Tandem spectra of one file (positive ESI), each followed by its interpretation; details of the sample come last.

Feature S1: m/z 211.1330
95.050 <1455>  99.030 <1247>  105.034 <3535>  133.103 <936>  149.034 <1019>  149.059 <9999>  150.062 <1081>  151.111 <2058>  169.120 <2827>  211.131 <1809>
The ion is C12H19O3+. Eluted at 130 s.
Chance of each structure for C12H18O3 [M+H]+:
  3-[(4R)-4-methyl-6-oxocyclohexen-1-yl]propyl acetate, CC(=O)OCCCC1=CCC(C)CC1=O 0.04
  Jasmonic acid, CCC=CCC1C(=O)CCC1CC(=O)O 0.04
  5-(5-oxocyclopenten-1-yl)pentyl acetate, CC(=O)OCCCCCC1=CCCC1=O 0.04
  none of these 0.88
Peaks:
  211.131 precursor
  151.111 C10H15O+ (C2H4O2 lost)
  149.059 C9H9O2+ (C3H10O lost)
  105.034 C7H5O+
  95.050 C6H7O+

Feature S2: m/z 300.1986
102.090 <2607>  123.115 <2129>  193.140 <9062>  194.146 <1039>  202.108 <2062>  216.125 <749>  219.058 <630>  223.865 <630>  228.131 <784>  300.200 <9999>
Not annotated. Eluted at 145 s.

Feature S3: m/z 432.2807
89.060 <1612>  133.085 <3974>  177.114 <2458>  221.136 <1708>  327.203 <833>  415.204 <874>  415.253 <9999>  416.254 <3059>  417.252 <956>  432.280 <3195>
The ion is C18H42NO10+. Likely class: Organooxygen compounds. Eluted at 146 s.
Peaks:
  432.280 precursor
  415.253 C18H39O10+ (NH3 lost)
  177.114 C11H15NO+•
  133.085 C6H13O3+
  89.060 C4H9O2+

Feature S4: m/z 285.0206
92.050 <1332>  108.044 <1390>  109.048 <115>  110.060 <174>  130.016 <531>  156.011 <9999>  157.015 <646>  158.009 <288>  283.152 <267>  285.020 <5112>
[M+H]+ of Sulfachloropyridazine (C10H9ClN4O2S); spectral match. Nc1ccc(S(=O)(=O)Nc2ccc(Cl)nn2)cc1 The isomer Sulfaclozine (Nc1ccc(S(=O)(=O)Nc2cncc(Cl)n2)cc1) fits about as well. Compound class: Benzenoids > Benzene and substituted derivatives. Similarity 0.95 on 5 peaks. Eluted at 155 s.
Peaks:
  285.020 precursor
  156.011 C6H6NO2S+
  130.016 C4H5ClN3+
  110.060 C6H8NO+
  108.044 C6H6NO+
  92.050 C6H6N+

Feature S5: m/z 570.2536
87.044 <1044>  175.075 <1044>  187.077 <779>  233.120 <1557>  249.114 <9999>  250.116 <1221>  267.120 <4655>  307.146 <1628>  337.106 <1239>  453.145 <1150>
The ion is C27H40NO12+. Likely class: Lignan glycosides. Eluted at 163 s.
Peaks:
  249.114 C17H15NO+•
  233.120 C17H15N+•
  175.075 C11H11O2+
  87.044 C4H7O2+

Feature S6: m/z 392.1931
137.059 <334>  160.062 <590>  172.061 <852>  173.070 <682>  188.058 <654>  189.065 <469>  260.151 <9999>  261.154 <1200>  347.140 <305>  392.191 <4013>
Likely formula C18H25N5O5 ([M+H]+, ion C18H26N5O5+). Likely class: Purine nucleosides. Eluted at 166 s.
Chance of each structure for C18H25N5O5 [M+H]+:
  CCCCCC(O)c1cnc2c3ncn(C4OC(CO)C(O)C4O)c3ncn12 (in silico) 0.19
  CCCCCC(O)C#Cc1nc(N)c2ncn(C3OC(CO)C(O)C3O)c2n1 0.12
  none of these 0.69
Peaks:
  392.191 precursor
  260.151 C13H18N5O+
  189.065 C10H9N2O2+
  160.062 C7H6N5+

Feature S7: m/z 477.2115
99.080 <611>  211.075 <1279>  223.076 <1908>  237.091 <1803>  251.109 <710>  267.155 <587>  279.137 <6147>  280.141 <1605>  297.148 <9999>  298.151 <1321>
Likely formula C25H32O9 ([M+H]+, ion C25H33O9+). Eluted at 190 s.
Peaks:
  297.148 C19H21O3+
  279.137 C19H19O2+
  237.091 C16H13O2+
  223.076 C15H11O2+
  211.075 C14H11O2+
  99.080 C6H11O+

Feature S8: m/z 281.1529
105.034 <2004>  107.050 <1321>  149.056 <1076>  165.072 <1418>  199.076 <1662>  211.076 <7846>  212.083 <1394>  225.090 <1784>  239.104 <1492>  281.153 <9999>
The ion is C19H21O2+. Eluted at 210 s.
Chance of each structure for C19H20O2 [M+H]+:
  4-O-Methylhonokiol, C=CCc1ccc(O)c(-c2ccc(OC)c(CC=C)c2)c1 0.46
  2-(2-methoxy-5-prop-2-enylphenyl)-4-prop-2-enylphenol, C=CCc1ccc(O)c(-c2cc(CC=C)ccc2OC)c1 0.06
  [1,1'-Biphenyl]-4-ol, 2'-methoxy-3,5'-di-2-propenyl-, C=CCc1ccc(OC)c(-c2ccc(O)c(CC=C)c2)c1 0.05
  none of these 0.43
Peaks:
  281.153 precursor
  225.090 C15H13O2+ (C4H8 lost)
  212.083 C14H12O2+•
  211.076 C14H11O2+ (C5H10 lost)
  199.076 C13H11O2+ (C6H10 lost)
  105.034 C7H5O+

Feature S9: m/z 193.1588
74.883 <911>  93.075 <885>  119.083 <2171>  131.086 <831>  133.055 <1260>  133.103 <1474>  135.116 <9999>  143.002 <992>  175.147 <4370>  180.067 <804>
The ion is C13H21O+. Eluted at 225 s.
Chance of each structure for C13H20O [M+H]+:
  Ionone, CC(=O)C=CC1C(C)=CCCC1(C)C 0.30
  beta-ionone, CC(=O)C=CC1=C(C)CCCC1(C)C 0.11
  pseudoionone, CC(=O)C=CC=C(C)CCC=C(C)C 0.07
  4-(3,5,6-trimethylcyclohex-2-en-1-yl)but-3-en-2-one, CC(=O)C=CC1C=C(C)CC(C)C1C 0.07
  4-(3,5,6-trimethylcyclohex-3-en-1-yl)but-3-en-2-one, CC(=O)C=CC1CC(C)=CC(C)C1C 0.04
  none of these 0.41
Peaks:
  135.116 C10H15+ (C3H6O lost)
  131.086 C10H11+ (C3H10O lost)

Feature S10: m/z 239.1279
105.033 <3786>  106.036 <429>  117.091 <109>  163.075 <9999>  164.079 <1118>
Likely formula C13H18O4 ([M+H]+, ion C13H19O4+). Likely class: Benzene and substituted derivatives. Eluted at 234 s.
Chance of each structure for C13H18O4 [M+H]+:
  1-(2-hydroxypropoxy)propan-2-yl benzoate, CC(O)COCC(C)OC(=O)c1ccccc1 0.30
  3-(3-hydroxypropoxy)propyl benzoate, O=C(OCCCOCCCO)c1ccccc1 0.12
  2-(2-hydroxypropoxy)propyl benzoate, CC(O)COC(C)COC(=O)c1ccccc1 0.06
  1-(1-hydroxypropan-2-yloxy)propan-2-yl benzoate, CC(CO)OCC(C)OC(=O)c1ccccc1 0.06
  2-(1-hydroxypropan-2-yloxy)propyl benzoate, CC(CO)OC(C)COC(=O)c1ccccc1 0.03
  none of these 0.43
Peaks:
  163.075 C10H11O2+ (C3H8O2 lost)
  105.033 C7H5O+

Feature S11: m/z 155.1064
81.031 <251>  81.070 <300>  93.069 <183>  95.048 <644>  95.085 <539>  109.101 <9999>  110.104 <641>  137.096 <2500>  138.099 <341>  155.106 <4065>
Likely formula C9H14O2 ([M+H]+, ion C9H15O2+). Eluted at 249 s.
Chance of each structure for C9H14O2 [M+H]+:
  2-nonen-4-olide, CCCCCC1C=CC(=O)O1 0.43
  2-butan-2-yl-2,3-dihydropyran-6-one, CCC(C)C1CC=CC(=O)O1 0.05
  2-butyl-3-methyl-2H-furan-5-one, CCCCC1OC(=O)C=C1C 0.03
  none of these 0.49
Peaks:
  155.106 precursor
  137.096 C9H13O+ (H2O lost)
  109.101 C8H13+ (CH2O2 lost)
  95.085 C7H11+ (C2H4O2 lost)
  95.048 C6H7O+ (C3H8O lost)

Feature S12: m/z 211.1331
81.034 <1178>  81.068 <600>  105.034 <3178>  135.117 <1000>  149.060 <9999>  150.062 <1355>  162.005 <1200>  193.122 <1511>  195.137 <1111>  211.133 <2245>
Likely formula C12H18O3 ([M+H]+, ion C12H19O3+). Eluted at 256 s.
Peaks:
  211.133 precursor
  193.122 C12H17O2+ (H2O lost)
  149.060 C9H9O2+ (C3H10O lost)
  135.117 C10H15+ (C2H4O3 lost)
  105.034 C7H5O+
  81.034 C5H5O+

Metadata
Sample origin: Homo sapiens
Mass spectrometer: maXis
Sample: material: feces
Project: Danone fermentation study
